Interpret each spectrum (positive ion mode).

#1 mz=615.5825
72.0814 3
333.3248 3
334.3109 68 C22H40NO+
335.3138 19
336.3264 69 C22H42NO+
337.3295 18
338.3356 2
351.3375 98 C22H43N2O+
352.3402 27
353.3525 100 C22H45N2O+
354.3561 27
355.3593 4
612.5526 6
615.5824 56 precursor
ID: C40H75N2O2+; most likely C40H74N2O2 as [M+H]+. No structure assigned. Likely class: Fatty Acyls. Eluted at 11.2 min.
Possible structures for C40H74N2O2 [M+H]+ (probability): CCCCCC=CCC=CCCCCCCCC(=O)NCCCCNC(=O)CCCCCCCC=CCCCCCCCC (in silico), p=0.18; CCCCCC=CCC=CCCCCCCCC(=O)NCC(C)CNC(=O)CCCCCCCC=CCCCCCCCC (in silico), p=0.05; not listed, p=0.77

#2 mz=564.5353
252.2691 12 C17H34N+
253.2729 3
264.2684 100 C18H34N+
265.2721 20
282.2790 17 C18H36NO+
283.2828 4
546.5257 4 C36H68NO2+
ID: Head-group and chain ions give ceramide: Cer 18:1;O2/18:1, C36H69NO3, [M+H]+. Double-bond positions are not determined. Eluted at 11.5 min.

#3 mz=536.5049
241.1445 3
254.2438 6
256.1707 9
264.2720 4
272.2580 4
280.2627 86 C18H34NO+
281.2672 25
282.2788 100 C18H36NO+
283.2789 21
284.2932 3
298.2748 21 C18H36NO2+
299.2795 4
300.2889 25 C18H38NO2+
301.2919 5
308.2939 40 C20H38NO+
309.2956 11
326.3073 9
327.3075 4
ID: The ion is C34H66NO3+. Eluted at 11.7 min.

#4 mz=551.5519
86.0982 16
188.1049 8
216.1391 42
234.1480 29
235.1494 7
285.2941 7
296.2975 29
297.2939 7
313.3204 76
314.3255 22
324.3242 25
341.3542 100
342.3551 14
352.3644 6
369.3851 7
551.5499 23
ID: Unknown. Eluted at 11.2 min.

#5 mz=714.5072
93.0692 3
109.0997 3
121.1018 4
184.0729 9 C5H15NO4P+
218.1554 4
239.2393 4
261.2190 3
282.2815 4
304.2634 7 C20H34NO+
313.2705 5
335.2601 4
573.3934 3
573.4887 100 C37H65O4+
574.4946 38
575.4991 13
576.5023 4
599.5048 2
631.4989 3
ID: The ion is C39H73NO8P+. Likely class: Glycerophospholipids. Eluted at 11.1 min.

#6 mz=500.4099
188.1067 43 C12H14NO+
189.1133 6
216.1381 100 C14H18NO+
217.1396 17
218.1181 13 C13H16NO2+
219.1236 5
234.1486 97 C14H20NO2+
235.1522 16
500.4086 4 precursor
ID: Ion formula probably C32H54NO3+. Eluted at 11.1 min.

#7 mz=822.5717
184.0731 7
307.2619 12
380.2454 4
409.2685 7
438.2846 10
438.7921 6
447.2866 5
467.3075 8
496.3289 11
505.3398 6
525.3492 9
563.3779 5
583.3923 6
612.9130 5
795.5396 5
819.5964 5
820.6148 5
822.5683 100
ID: Unknown. Eluted at 12.4 min.

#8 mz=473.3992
97.1034 2
111.1166 2 C8H15+
135.0812 5 C9H11O+
147.0798 10 C10H11O+
149.0956 7 C10H13O+
153.0909 5 C9H13O2+
154.0956 2
164.0836 17
165.0915 86 C10H13O2+
166.0945 6
188.1080 2
205.1212 4
207.1013 100 C12H15O3+
208.1064 12
430.3801 37
431.3854 15
471.3639 4
ID: C31H52O3, [M+H]+: alpha-TOCHOPHERYL ACETATE or an isomer (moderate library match). CC(=O)Oc1c(C)c(C)c2c(c1C)CCC(C)(CCCC(C)CCCC(C)CCCC(C)C)O2 Branching and double-bond position are not determined by this spectrum. Belongs to Lipids and lipid-like molecules / Prenol lipids. Eluted at 11.4 min.

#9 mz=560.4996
282.2784 100 C18H36NO+
283.2835 10
300.2886 31 C18H38NO2+
308.2949 79 C20H38NO+
309.2928 10
310.3069 12
326.3065 26 C20H40NO2+
557.4434 5
560.5003 54 precursor
ID: C34H67NNaO3+; most likely C34H67NO3 as [M+Na]+. No structure assigned. Another ion of the same compound would help confirm this. Eluted at 12.4 min.

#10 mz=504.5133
109.1012 4 C8H13+
179.1802 4 C13H23+
240.2723 6
242.2842 86 C16H36N+
243.2897 17
310.3163 9
324.3273 12 C21H42NO+
338.3462 13
352.3577 9 C23H46NO+
364.3546 3
366.3755 8
378.3615 5
380.3929 7
394.4017 8
408.4188 4 C27H54NO+
420.4312 3
422.4367 5 C28H56NO+
504.5143 100 precursor
ID: C34H66NO+; most likely C34H65NO as [M+H]+. No structure assigned. Likely class: Fatty Acyls. Eluted at 12.3 min.
Possible structures for C34H65NO [M+H]+ (probability): N-hexadecyloctadeca-9,12-dienamide, CCCCCC=CCC=CCCCCCCCC(=O)NCCCCCCCCCCCCCCCC, p=0.48; not listed, p=0.52

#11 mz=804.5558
184.0733 100 C5H15NO4P+
185.0758 8
186.1241 3
307.2649 3
409.2713 4
438.2875 4
467.3117 5 C23H48O7P+
467.8130 4
505.3369 3
525.3521 4
554.3760 4
639.4982 3
641.4471 3
737.5073 3
743.4716 3
802.5455 3
802.8820 35
804.5595 10 precursor
ID: C46H79NO8P+; most likely C46H78NO8P as [M+H]+. No structure assigned. Likely class: Glycerophospholipids. Eluted at 11.6 min.

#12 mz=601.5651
86.0965 10 C5H12N+
103.1234 2
239.2365 2
324.3262 22 C21H42NO+
325.3324 2
341.3522 72 C21H45N2O+
342.3558 9
350.3423 19 C23H44NO+
351.3412 2
367.3684 74 C23H47N2O+
368.3726 8
369.3877 2
601.5648 100 precursor
ID: C37H74N2NaO2+; most likely C37H74N2O2 as [M+Na]+. No structure assigned. Likely class: Fatty Acyls. Another ion of the same compound would help confirm this. Eluted at 11.9 min.

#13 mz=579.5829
86.0969 10 C5H12N+
103.1224 3
324.3260 29 C21H42NO+
325.3291 6
341.3525 100 C21H45N2O+
342.3555 24
343.3592 3
579.5826 21 precursor
ID: C37H75N2O2+; most likely C37H74N2O2 as [M+H]+. No structure assigned. Likely class: Fatty Acyls. Eluted at 11.9 min.
Possible structures for C37H74N2O2 [M+H]+ (probability): CCCCCCCCCCCCCCCC(=O)NCCCCCNC(=O)CCCCCCCCCCCCCCC (in silico), p=0.19; not listed, p=0.81

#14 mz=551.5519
86.0960 14 C5H12N+
103.1234 6 C5H15N2+
211.2047 3
296.2956 27 C19H38NO+
297.2964 8
313.2598 3
313.3214 100 C19H41N2O+
314.3240 25
315.3275 2
324.3268 32 C21H42NO+
325.3316 7
341.3529 95 C21H45N2O+
342.3563 23
343.3639 4
369.3850 3
551.5509 36 precursor
ID: C35H71N2O2+; most likely C35H70N2O2 as [M+H]+. No structure assigned. Likely class: Fatty Acyls. Eluted at 11.2 min.
Possible structures for C35H70N2O2 [M+H]+ (probability): CCCCCCCCCCCCCCCC(=O)NCCCCCNC(=O)CCCCCCCCCCCCC (in silico), p=0.18; not listed, p=0.82

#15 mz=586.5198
306.2794 100 C20H36NO+
307.2812 19
308.2860 3
324.2892 25 C20H38NO2+
325.2930 6
ID: C38H68NO3+; most likely C38H67NO3 as [M+H]+. No structure assigned. Likely class: Fatty Acyls. Eluted at 11.4 min.
Possible structures for C38H67NO3 [M+H]+ (probability): CCCCCC=CCC=CCCCCCCCC(=O)NCCOC(=O)CCCCCCCC=CCC=CCCCCC (in silico), p=0.18; CCCCCC=CCC=CCCCCCCCC(=O)N(CCO)C(=O)CCCCCCCC=CCC=CCCCCC, p=0.04; not listed, p=0.78

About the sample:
Source given for the study: food metagenome
Mass spectrometer: maXis
Study design: A broad survey of food and beverage samples (plant, animal, fungal, complex foods and drinks) profiled by untargeted LC-MS/MS after a standard ethanol extraction. The design is a reference catalogue of many food types rather than a controlled intervention.
Extract: ethanol-water (19:1)
Method: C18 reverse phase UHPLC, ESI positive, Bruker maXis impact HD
Material: Fish_based_zoo
Setting: solid material, frozen
Food category: food_source_complex
Data set: GFOP - Food - Beverage - Data set 1
Keywords: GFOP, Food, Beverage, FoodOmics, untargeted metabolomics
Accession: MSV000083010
